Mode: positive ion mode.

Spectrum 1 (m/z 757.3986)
85.065	174	C5H9O+
86.060	345	C4H8NO+
94.029	131	C5H4NO+
95.049	476	C6H7O+
97.076	141	C5H9N2+
113.060	999	C6H9O2+
114.055	119	C5H8NO2+
130.050	376	C5H8NO3+
131.082	120	C5H11N2O2+
757.397	243	precursor
Call: The ion is C34H57N6O13+. Class: Carboxylic acids and derivatives. (p = 0.99). Elutes at 2.3 min.

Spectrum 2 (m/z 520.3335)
87.044	69	C4H7O2+
89.060	999	C4H9O2+
113.060	93
133.086	714	C6H13O3+
177.112	218	C8H17O4+
221.139	49	C10H21O5+
264.295	58
423.044	54
503.307	150	C22H47O12+
Call: Level 2: undecaethylene glycol | C22H46O12 | [M+NH4]+ | OCCOCCOCCOCCOCCOCCOCCOCCOCCOCCOCCO. (Organic oxygen compounds / Organooxygen compounds). Elutes at 2.4 min.

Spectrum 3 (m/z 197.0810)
81.070	60	C6H9+
85.029	211	C4H5O2+
91.054	57	C7H7+
109.065	135	C7H9O+
119.049	60	C8H7O+
123.080	107	C8H11O+
125.060	79	C7H9O2+
151.075	161	C9H11O2+
179.070	83	C10H11O3+
197.081	999	precursor
Call: The ion is C10H13O4+. (p = 1.00). Elutes at 2.4 min.

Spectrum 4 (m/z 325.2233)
89.060	999	C4H9O2+
103.076	281	C5H11O2+
119.991	42
133.086	346	C6H13O3+
147.102	187	C7H15O3+
204.014	50
260.810	68
278.820	118
301.709	41
Call: C15H33O7+; most likely C15H32O7 as [M+H]+. No structure assigned. Class: Organooxygen compounds. (p = 0.91). Elutes at 2.5 min.

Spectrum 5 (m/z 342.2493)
87.044	49	C4H7O2+
89.060	999	C4H9O2+
101.060	68	C5H9O2+
103.075	528	C5H11O2+
133.086	346	C6H13O3+
147.102	412	C7H15O3+
161.117	84	C8H17O3+
191.128	129
205.144	73
325.222	351	C15H33O7+
Call: C15H36NO7+; most likely C15H32O7 as [M+NH4]+. No structure assigned. Class: Organooxygen compounds. (p = 0.92). Elutes at 2.4 min.

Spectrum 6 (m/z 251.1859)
81.070	35
99.081	46	C6H11O+
107.086	34
109.101	33
117.091	999	C6H13O2+
175.133	117	C9H19O3+
215.143	30
233.092	60
233.115	71
251.186	171	precursor
Call: C12H27O5+; most likely C12H26O5 as [M+H]+. No structure assigned. Class: Organooxygen compounds. (p = 0.97). Elutes at 2.5 min.
Chance of each structure for C12H26O5 [M+H]+: 29% CC(O)COCC(C)OC(C)COCC(C)O | 18% Tetrapropylene glycol, CC(O)COC(C)COC(C)COC(C)CO | 17% CC(O)COC(C)COCC(C)OCC(C)O | 9% 1-[2-[2-(2-hydroxypropoxy)propoxy]propoxy]propan-2-ol, CC(O)COCC(C)OCC(C)OCC(C)O | 9% 3-[3-[3-(3-hydroxypropoxy)propoxy]propoxy]propan-1-ol, OCCCOCCCOCCCOCCCO | 18% other

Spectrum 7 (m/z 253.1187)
147.092	33
161.107	53	C10H13N2+
207.113	102	C11H15N2O2+
217.097	101	C12H13N2O2+
235.108	999	C12H15N2O3+
253.118	429	precursor
Call: C12H17N2O4+; most likely C12H16N2O4 as [M+H]+. No structure assigned. (p = 0.97). Elutes at 2.4 min.
Chance of each structure for C12H16N2O4 [M+H]+: 32% 3-ethyl-2,5-pyrazinedipropanoic acid, CCc1nc(CCC(=O)O)cnc1CCC(=O)O | 13% Cc1nc(CCC(=O)O)c(C)nc1CCC(=O)O | 5% OCC1Cc2nc3c(nc2CO1)C(CO)OCC3 | 50% other

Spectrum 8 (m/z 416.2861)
87.044	67	C4H7O2+
89.060	999	C4H9O2+
103.075	99	C5H11O2+
131.070	32
133.086	650	C6H13O3+
147.102	139	C7H15O3+
177.112	165	C8H17O4+
191.128	80	C9H19O4+
235.154	31
399.259	129	C18H39O9+
Call: C18H42NO9+; most likely C18H38O9 as [M+NH4]+. No structure assigned. Class: Organooxygen compounds. (p = 0.99). Elutes at 2.4 min.
Chance of each structure for C18H38O9 [M+NH4]+: 13% CC(O)COC(C)COCCOCCOCCOCCOCCOCCO (in silico) | 5% COCCOCCOCCOCCOCCOCCOCCOCCCO | 5% COCCOCCOCCOCCOCCOCCOCCOCCOC | 3% CC(CO)OCC(C)OCCOCCOCCOCCOCCOCCO (in silico) | 74% other

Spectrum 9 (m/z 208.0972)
120.081	999	C8H10N+ phenylalanine immonium
162.091	133	C10H12NO+
166.086	281	C9H12NO2+
Call: C11H13NO3, seen as [M+H]+. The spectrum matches N-acetylphenylalanine, CC(=O)NC(Cc1ccccc1)C(=O)O (MSI level 2). Class: Organic acids and derivatives > Carboxylic acids and derivatives. Elutes at 2.4 min.

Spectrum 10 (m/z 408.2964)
95.086	173	C7H11+
102.055	223	C4H8NO2+
276.232	340	C18H30NO+
294.243	251	C18H32NO2+
312.218	234
336.254	841	C20H34NO3+
354.264	999	C20H36NO4+
372.275	866	C20H38NO5+
390.286	370	C20H40NO6+
408.297	202	precursor
Call: Ion formula probably C20H42NO7+. (p = 0.55). Elutes at 2.4 min.

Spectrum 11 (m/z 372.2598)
87.044	52	C4H7O2+
89.060	999	C4H9O2+
103.075	112	C5H11O2+
133.086	613	C6H13O3+
147.102	160	C7H15O3+
177.112	131	C8H17O4+
191.128	76	C9H19O4+
355.233	184	C16H35O8+
Call: C16H38NO8+; most likely C16H34O8 as [M+NH4]+. No structure assigned. Class: Organooxygen compounds. (p = 0.99). Elutes at 2.3 min.
Chance of each structure for C16H34O8 [M+NH4]+: 8% COCCOCCOCCOCCOCCOCCOCCOC | 6% CC(O)COC(C)COCCOCCOCCOCCOCCO (in silico) | 4% OCCCOCCOCCOCCOCCOCCOCCCO | 82% other

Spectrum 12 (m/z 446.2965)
87.044	94	C4H7O2+
89.060	999	C4H9O2+
131.070	40	C6H11O3+
133.086	736	C6H13O3+
177.112	214	C8H17O4+
283.176	32
429.270	107	C19H41O10+
Call: C19H44NO10+; most likely C19H40O10 as [M+NH4]+. No structure assigned. Class: Organooxygen compounds. (p = 0.99). Elutes at 2.4 min.
Chance of each structure for C19H40O10 [M+NH4]+: 27% CC(O)COCCOCCOCCOCCOCCOCCOCCOCCO | 9% CC(CO)OCCOCCOCCOCCOCCOCCOCCOCCO (in silico) | 7% nonaethylene glycol monomethyl ether, COCCOCCOCCOCCOCCOCCOCCOCCOCCO | 4% OCCCOCCOCCOCCOCCOCCOCCOCCOCCO (in silico) | 53% other

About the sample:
Species: Eutypa lata
Instrument: Q Exactive
Preparation in this study: Fungal culture extracts analysed by LC-MS on a Q Exactive.
Run details: extract: culture extract; treatment: iron added
Study: Fungal siderophores with iron-addition
Keywords: wine, fungus, siderophore, iron
Accession: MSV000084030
